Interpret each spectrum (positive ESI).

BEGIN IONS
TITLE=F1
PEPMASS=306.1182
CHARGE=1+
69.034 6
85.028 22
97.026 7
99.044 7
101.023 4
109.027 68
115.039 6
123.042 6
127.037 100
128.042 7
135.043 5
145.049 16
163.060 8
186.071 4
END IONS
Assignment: Ion C12H20NO8+, likely [M+NH4]+ of C12H16O8; structure open. Estimated probability 0.92. Observed at 32 s.
Fragment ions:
69.034: C4H5O+
85.028: C4H5O2+
99.044: C5H7O2+
101.023: C4H5O3+
109.027: C6H5O2+
115.039: C5H7O3+
127.037: C6H7O3+
135.043: C8H7O2+
145.049: C6H9O4+
Structure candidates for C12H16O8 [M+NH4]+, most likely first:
0.23 O=Cc1ccc(COC2OC(CO)C(O)C(O)C2O)o1
0.08 OCc1ccc(C2OCC3OC(O)C(O)C(O)C3O2)o1 (in silico)
0.69 not listed

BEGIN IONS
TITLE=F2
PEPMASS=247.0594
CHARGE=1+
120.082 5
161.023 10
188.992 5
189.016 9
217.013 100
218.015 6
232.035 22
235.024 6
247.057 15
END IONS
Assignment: Neutral formula C13H10O5 ([M+H]+); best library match Isopimpinellin, SMILES COc1c2ccoc2c(OC)c2oc(=O)ccc12. Regioisomers cannot be ruled out by MS2. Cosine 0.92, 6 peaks. Observed at 313 s.
Fragment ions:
161.023: C9H5O3+ (loss of C4H6O2)
232.035: C12H8O5+•
247.057: C13H11O5+ (precursor)

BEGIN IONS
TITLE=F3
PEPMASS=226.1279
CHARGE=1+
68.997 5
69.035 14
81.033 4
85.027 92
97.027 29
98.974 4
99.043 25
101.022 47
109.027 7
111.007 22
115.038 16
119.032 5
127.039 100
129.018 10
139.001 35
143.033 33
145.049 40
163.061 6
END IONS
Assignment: Ion C8H20NO6+, likely [M+NH4]+ of C8H16O6; structure open. Class: Organooxygen compounds. Estimated probability 0.96. Observed at 25 s.
Fragment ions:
68.997: C3HO2+
81.033: C5H5O+
85.027: C4H5O2+
97.027: C5H5O2+
99.043: C5H7O2+
101.022: C4H5O3+
109.027: C6H5O2+
111.007: C5H3O3+
115.038: C5H7O3+
119.032: C4H7O4+
127.039: C6H7O3+ (loss of C2H13NO3)
145.049: C6H9O4+ (loss of C2H11NO2)
Structure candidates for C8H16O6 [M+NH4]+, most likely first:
0.45 Eleutheroside C, CCOC1OC(CO)C(O)C(O)C1O
0.13 Ethyl beta-d-galactofuranoside, CCOC1OC(C(O)CO)C(O)C1O
0.42 not listed

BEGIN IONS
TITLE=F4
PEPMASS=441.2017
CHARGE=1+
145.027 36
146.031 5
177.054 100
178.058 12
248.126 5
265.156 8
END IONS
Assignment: C24H28N2O6, seen as [M+H]+. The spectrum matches Diferuloyl putrescine, C(=CC(=O)NCCCCNC(=O)C=Cc1ccc(O)c(OC)c1)c1ccc(O)c(OC)c1 (MSI level 2). A positional isomer or stereoisomer could give the same spectrum. Observed at 273 s.
Fragment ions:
145.027: C9H5O2+
177.054: C10H9O3+ feruloyl acylium
248.126: C14H18NO3+ from *CCCCNC(=O)C=Cc1ccc(O)c(OC)c1
265.156: C19H21O+

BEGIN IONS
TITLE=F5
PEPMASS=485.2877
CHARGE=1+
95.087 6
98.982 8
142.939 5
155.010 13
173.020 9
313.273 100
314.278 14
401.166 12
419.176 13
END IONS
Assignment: [M+H]+ of LPG 16:0, C22H45O9P. Estimated probability 0.91. Observed at 427 s.
Fragment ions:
155.010: C3H8O5P+
173.020: C3H10O6P+
313.273: C19H37O3+

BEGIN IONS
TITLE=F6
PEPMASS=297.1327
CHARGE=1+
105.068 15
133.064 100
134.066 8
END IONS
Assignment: Ion C15H21O6+, likely [M+H]+ of C15H20O6; structure open. Estimated probability 0.92. Observed at 361 s.
Fragment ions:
105.068: C8H9+
133.064: C9H9O+

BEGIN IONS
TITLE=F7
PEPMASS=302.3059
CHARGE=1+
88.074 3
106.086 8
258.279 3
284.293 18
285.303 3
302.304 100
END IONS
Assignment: The ion is C18H40NO2+. Estimated probability 1.00. Observed at 385 s.
Fragment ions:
258.279: C16H36NO+ (loss of C2H4O)
284.293: C18H38NO+ (loss of H2O)
302.304: C18H40NO2+ (precursor)

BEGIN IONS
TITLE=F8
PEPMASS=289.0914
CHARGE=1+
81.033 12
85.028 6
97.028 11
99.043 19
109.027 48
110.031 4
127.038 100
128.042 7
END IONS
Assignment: The ion is C12H17O8+. Estimated probability 1.00. Observed at 18 s.
Fragment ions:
81.033: C5H5O+
85.028: C4H5O2+
97.028: C5H5O2+
99.043: C5H7O2+
109.027: C6H5O2+
127.038: C6H7O3+

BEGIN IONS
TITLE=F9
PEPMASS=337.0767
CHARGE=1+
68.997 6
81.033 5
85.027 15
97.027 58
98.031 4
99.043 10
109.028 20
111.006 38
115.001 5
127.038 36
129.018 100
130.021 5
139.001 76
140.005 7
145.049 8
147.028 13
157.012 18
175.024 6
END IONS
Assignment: The ion is C12H17O11+. Estimated probability 0.99. Observed at 20 s.
Fragment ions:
68.997: C3HO2+
81.033: C5H5O+
85.027: C4H5O2+
97.027: C5H5O2+
99.043: C5H7O2+
109.028: C6H5O2+
111.006: C5H3O3+
115.001: C4H3O4+
127.038: C6H7O3+
129.018: C5H5O4+
145.049: C6H9O4+
147.028: C5H7O5+
157.012: C6H5O5+

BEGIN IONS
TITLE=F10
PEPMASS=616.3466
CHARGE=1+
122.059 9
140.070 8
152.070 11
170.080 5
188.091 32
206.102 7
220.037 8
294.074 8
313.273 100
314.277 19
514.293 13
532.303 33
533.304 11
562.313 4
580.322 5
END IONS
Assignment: Ion C27H55NO12P+, likely [M+H]+ of C27H54NO12P; structure open. Class: Glycerophospholipids. Estimated probability 0.92. Observed at 409 s.
Fragment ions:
122.059: C7H8NO+
140.070: C7H10NO2+
152.070: C8H10NO2+
170.080: C8H12NO3+
188.091: C8H14NO4+
206.102: C8H16NO5+
313.273: C22H35N+•
562.313: C27H49NO9P+ (loss of 3 H2O)
580.322: C27H51NO10P+ (loss of 2 H2O)
Structure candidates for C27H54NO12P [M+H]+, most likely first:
0.41 CCCCCCCCCCCCCCCC(=O)OCC(O)COP(=O)(O)OCCNCC1(O)OCC(O)C(O)C1O
0.13 CCCCCCCCCCCCCCCC(=O)OC(CO)COP(=O)(O)OCCNCC1(O)OCC(O)C(O)C1O
0.46 not listed

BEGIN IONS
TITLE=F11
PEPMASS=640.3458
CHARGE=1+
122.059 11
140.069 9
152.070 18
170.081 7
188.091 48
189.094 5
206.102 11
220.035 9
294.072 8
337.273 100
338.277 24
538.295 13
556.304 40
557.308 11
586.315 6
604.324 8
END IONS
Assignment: Ion C29H55NO12P+, likely [M+H]+ of C29H54NO12P; structure open. Estimated probability 0.98. Observed at 397 s.
Fragment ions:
122.059: C7H8NO+
140.069: C7H10NO2+
152.070: C8H10NO2+
188.091: C8H14NO4+
206.102: C8H16NO5+
220.035: C7H11NO5P+
294.072: C10H17NO7P+
337.273: C24H35N+•
Structure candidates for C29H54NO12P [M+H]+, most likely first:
0.44 CCCCCC=CCC=CCCCCCCCC(=O)OCC(O)COP(=O)(O)OCCNCC1(O)OCC(O)C(O)C1O
0.27 CCCCCC=CCC=CCCCCCCCC(=O)OC(CO)COP(=O)(O)OCCNCC1(O)OCC(O)C(O)C1O
0.06 Hexosyl LPE 18:2, CCCCCC=CCC=CCCCCCCCC(=O)OC(CO)COP(=O)(O)OCCNC1OC(CO)C(O)C(O)C1O
0.23 not listed

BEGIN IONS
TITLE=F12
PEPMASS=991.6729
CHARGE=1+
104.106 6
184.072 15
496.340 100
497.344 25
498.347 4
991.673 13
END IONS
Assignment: The ion is C48H101N2O14P2+. Class: Glycerophospholipids. Estimated probability 0.98. Observed at 422 s.
Fragment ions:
104.106: C5H14NO+
184.072: C5H15NO4P+
496.340: C31H46NO4+
991.673: C48H101N2O14P2+ (precursor)

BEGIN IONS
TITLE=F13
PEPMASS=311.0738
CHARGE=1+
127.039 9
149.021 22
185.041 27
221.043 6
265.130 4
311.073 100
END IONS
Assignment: Ion C12H16NaO8+, likely [M+Na]+ of C12H16O8; structure open. Class: Organooxygen compounds. Estimated probability 0.96. Observed at 30 s.
Fragment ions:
127.039: C6H7O3+
185.041: C6H10NaO5+
221.043: C11H9O5+ (loss of CH7NaO3)
311.073: C12H16NaO8+ (precursor)
Structure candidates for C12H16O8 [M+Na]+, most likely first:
0.06 Cc1occc(=O)c1OC1OC(CO)C(O)C(O)C1O
0.06 Glucosylisomaltol, CC(=O)c1occc1OC1OC(CO)C(O)C(O)C1O
0.88 not listed

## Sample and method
Source given for the study: food metagenome
Mass spectrometer: maXis
Method: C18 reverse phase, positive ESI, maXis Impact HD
Material: food
Extract: ethanol-water
Title: GFOP - Food - Plate1-26;28
